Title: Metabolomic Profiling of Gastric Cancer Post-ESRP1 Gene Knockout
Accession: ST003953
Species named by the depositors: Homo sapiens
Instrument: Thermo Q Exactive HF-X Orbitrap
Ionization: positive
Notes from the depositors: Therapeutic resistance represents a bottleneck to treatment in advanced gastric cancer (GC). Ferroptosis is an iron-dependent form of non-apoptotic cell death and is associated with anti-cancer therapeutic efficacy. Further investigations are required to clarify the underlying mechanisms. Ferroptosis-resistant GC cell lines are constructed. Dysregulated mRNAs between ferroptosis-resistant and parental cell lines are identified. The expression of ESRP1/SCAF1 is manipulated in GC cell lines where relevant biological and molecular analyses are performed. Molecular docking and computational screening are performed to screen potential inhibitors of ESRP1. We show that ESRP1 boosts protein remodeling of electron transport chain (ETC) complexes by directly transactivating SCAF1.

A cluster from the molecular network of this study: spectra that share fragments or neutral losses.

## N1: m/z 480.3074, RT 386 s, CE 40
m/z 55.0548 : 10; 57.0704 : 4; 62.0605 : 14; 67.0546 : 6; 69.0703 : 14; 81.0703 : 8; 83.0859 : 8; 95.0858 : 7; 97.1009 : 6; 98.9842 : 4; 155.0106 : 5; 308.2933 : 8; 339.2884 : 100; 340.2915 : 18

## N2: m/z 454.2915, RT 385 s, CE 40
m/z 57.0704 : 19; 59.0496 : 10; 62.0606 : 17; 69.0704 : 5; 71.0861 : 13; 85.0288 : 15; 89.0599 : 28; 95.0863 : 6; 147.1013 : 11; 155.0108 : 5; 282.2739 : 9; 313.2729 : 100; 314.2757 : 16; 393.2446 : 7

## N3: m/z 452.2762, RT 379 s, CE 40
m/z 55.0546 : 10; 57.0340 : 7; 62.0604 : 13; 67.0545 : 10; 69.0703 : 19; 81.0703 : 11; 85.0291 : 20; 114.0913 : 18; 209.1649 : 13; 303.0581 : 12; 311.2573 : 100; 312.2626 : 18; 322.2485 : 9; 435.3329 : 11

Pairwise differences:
N1 - N2: 26.0158 (+C2H2)
N2 - N3: 2.0153 (+H2)

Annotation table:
N2: [M+H]+ of LPE 16:0, C21H44NO7P (rule-based lipid annotation).
N1: lysophosphatidylethanolamine; LPE 18:1; C23H46NO7P; [M+H]+. The chain is known only by its carbons and double bonds.
N3: Level 3: LPE 16:1 | C21H42NO7P | [M+H]+.
